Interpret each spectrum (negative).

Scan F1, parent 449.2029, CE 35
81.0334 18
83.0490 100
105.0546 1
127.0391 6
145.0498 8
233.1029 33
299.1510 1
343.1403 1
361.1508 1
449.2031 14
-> Ion C20H33O11-, likely [M-H]- of C20H34O11; structure open. Likely class: Carboxylic acids and derivatives. It comes off at 93 s.
Fragment ions: 81.0334: C5H5O-; 83.0490: C5H7O-; 127.0391: C6H7O3-; 145.0498: C6H9O4-; 449.2031: C20H33O11- (precursor)
Ranked candidates for C20H34O11 [M-H]-: 16% O=C(O)CCCCC(=O)OCCOCCOC(=O)CCCCC(=O)OCCOCCO (in silico); 3% O=C(O)CCCCC(=O)OCCOCCOCCOCCOC(=O)CCCCC(=O)O; 81% other

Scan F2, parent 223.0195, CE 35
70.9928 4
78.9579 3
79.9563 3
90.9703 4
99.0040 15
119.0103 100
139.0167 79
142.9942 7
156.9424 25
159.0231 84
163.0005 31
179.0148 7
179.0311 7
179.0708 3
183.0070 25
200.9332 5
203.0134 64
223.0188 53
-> Ion formula probably C6H5F6O2-. It comes off at 102 s.
Fragment ions: 99.0040: C5HF2-; 119.0103: C5H2F3-; 139.0167: C5H3F4-; 159.0231: C5H4F5-; 223.0188: C6H5F6O2- (precursor)

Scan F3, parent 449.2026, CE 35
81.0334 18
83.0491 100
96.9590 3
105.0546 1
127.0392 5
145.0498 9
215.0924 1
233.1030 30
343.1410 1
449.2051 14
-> Ion C20H33O11-, likely [M-H]- of C20H34O11; structure open. Likely class: Carboxylic acids and derivatives. It comes off at 115 s.
Fragment ions: 81.0334: C5H5O-; 83.0491: C5H7O-; 127.0392: C6H7O3-; 145.0498: C6H9O4-
Ranked candidates for C20H34O11 [M-H]-: 16% O=C(O)CCCCC(=O)OCCOCCOC(=O)CCCCC(=O)OCCOCCO (in silico); 3% O=C(O)CCCCC(=O)OCCOCCOCCOCCOC(=O)CCCCC(=O)O; 81% other

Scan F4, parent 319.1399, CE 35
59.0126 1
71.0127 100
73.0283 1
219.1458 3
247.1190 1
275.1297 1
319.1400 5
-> Ion formula probably C14H23O8-. It comes off at 119 s.
Fragment ions: 71.0127: C3H3O2-; 319.1400: C14H23O8- (precursor)
Ranked candidates for C14H24O8 [M-H]-: 14% C=CC(=O)OCCOCCOCCOCCOCCC(=O)O; 86% other

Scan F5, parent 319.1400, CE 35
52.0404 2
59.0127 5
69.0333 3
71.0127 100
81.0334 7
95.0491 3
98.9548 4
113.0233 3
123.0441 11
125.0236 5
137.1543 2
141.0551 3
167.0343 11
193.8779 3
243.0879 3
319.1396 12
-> Formula only (level 4): ion C14H23O8-; adduct uncertain. It comes off at 131 s.
Fragment ions: 59.0127: C2H3O2-; 71.0127: C3H3O2-; 81.0334: C5H5O-; 123.0441: C7H7O2-; 125.0236: C6H5O3-; 319.1396: C14H23O8- (precursor)

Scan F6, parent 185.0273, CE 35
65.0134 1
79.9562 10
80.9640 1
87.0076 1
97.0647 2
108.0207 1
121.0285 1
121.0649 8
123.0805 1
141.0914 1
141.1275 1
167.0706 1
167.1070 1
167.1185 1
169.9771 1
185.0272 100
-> Ion C8H9O3S-, likely [M-H]- of C8H10O3S; structure open. Likely class: Benzene and substituted derivatives. It comes off at 138 s.
Fragment ions: 80.9640: HO3S-; 87.0076: C3H3O3-; 97.0647: C6H9O-; 121.0285: C7H5O2-; 121.0649: C8H9O-; 185.0272: C8H9O3S- (precursor)
Ranked candidates for C8H10O3S [M-H]-: 38% 2-ethylbenzenesulfonic acid, CCc1ccccc1S(=O)(=O)O; 13% 4-ethylphenylsulfonic acid, CCc1ccc(S(=O)(=O)O)cc1; 49% other

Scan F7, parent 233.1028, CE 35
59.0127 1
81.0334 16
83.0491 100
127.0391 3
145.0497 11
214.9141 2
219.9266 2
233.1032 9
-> Ion formula probably C10H17O6-. Likely class: Hydroxy acids and derivatives. It comes off at 157 s.
Fragment ions: 81.0334: C5H5O-; 83.0491: C5H7O-; 145.0497: C6H9O4-; 233.1032: C10H17O6- (precursor)
Ranked candidates for C10H18O6 [M-H]-: 16% 6-[2-(2-hydroxyethoxy)ethoxy]-6-oxohexanoic acid, O=C(O)CCCCC(=O)OCCOCCO; 3% 6-(2,4-dihydroxybutoxy)-6-oxohexanoic acid, O=C(O)CCCCC(=O)OCC(O)CCO; 81% other

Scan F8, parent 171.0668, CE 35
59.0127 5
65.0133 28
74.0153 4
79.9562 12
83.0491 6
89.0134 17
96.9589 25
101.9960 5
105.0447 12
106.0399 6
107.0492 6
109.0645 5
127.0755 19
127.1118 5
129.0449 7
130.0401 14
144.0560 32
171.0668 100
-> The ion is C9H7N4-. Possibly formed in the source. It comes off at 164 s.
Fragment ions: 65.0133: C3HN2-; 105.0447: C6H5N2-; 106.0399: C5H4N3-; 129.0449: C8H5N2-; 130.0401: C7H4N3-; 144.0560: C8H6N3-; 171.0668: C9H7N4- (precursor)

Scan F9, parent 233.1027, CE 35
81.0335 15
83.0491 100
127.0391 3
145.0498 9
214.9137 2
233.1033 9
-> Ion formula probably C10H17O6-. Likely class: Hydroxy acids and derivatives. It comes off at 168 s.
Fragment ions: 81.0335: C5H5O-; 83.0491: C5H7O-; 145.0498: C6H9O4-; 233.1033: C10H17O6- (precursor)
Ranked candidates for C10H18O6 [M-H]-: 16% 6-[2-(2-hydroxyethoxy)ethoxy]-6-oxohexanoic acid, O=C(O)CCCCC(=O)OCCOCCO; 3% 6-(2,4-dihydroxybutoxy)-6-oxohexanoic acid, O=C(O)CCCCC(=O)OCC(O)CCO; 81% other

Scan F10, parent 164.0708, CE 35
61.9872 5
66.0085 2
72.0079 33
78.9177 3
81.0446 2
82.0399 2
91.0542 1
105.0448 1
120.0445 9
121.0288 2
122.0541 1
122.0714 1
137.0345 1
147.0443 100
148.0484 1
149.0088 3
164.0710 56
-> Best structure, with high confidence: Phenylalanine, NC(Cc1ccccc1)C(=O)O (C9H11NO2, [M-H]-). Likely class: Carboxylic acids and derivatives. It comes off at 411 s.
Fragment ions: 72.0079: C2H2NO2-; 120.0445: C7H6NO-; 147.0443: C9H7O2-; 164.0710: C9H10NO2- (precursor)
Ranked candidates for C9H11NO2 [M-H]-: 95% Phenylalanine, NC(Cc1ccccc1)C(=O)O; 5% other

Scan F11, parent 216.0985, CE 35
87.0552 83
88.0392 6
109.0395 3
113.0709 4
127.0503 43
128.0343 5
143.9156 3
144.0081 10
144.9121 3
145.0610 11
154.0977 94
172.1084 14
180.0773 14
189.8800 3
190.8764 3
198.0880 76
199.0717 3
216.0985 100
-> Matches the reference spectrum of Alanyl-l-glutamine. Formula C8H15N3O4, ion [M-H]-, structure CC(N)C(=O)NC(CCC(N)=O)C(=O)O. Class: Organic acids and derivatives / Carboxylic acids and derivatives. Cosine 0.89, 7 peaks. It comes off at 623 s.
Fragment ions: 87.0552: C3H7N2O-; 127.0503: C5H7N2O2-; 145.0610: C5H9N2O3-; 154.0977: C7H12N3O-; 172.1084: C7H14N3O2-; 216.0985: C8H14N3O4- (precursor)

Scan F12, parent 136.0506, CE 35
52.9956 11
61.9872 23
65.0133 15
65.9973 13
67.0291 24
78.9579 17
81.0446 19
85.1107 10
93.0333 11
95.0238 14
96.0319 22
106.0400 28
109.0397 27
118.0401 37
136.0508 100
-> The ion is C6H6N3O-. It comes off at 1107 s.
Fragment ions: 65.0133: C3HN2-; 65.9973: C3NO-; 67.0291: C3H3N2-; 81.0446: C4H5N2-; 95.0238: C4H3N2O-; 96.0319: C4H4N2O-•; 106.0400: C5H4N3-; 109.0397: C5H5N2O-; 118.0401: C6H4N3-; 136.0508: C6H6N3O- (precursor)

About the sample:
Instrument: Q Exactive
Material: marine particulate matter on filter
Method: HILIC negative mode DDA
Treatment: 13C7,15N-labelled homarine
Dose: 90 nM
Latitude and longitude as deposited: 48.15 N, 123.01 W
Setting: Puget Sound seawater, 8 m depth, summer
Time: 6 hours
Title: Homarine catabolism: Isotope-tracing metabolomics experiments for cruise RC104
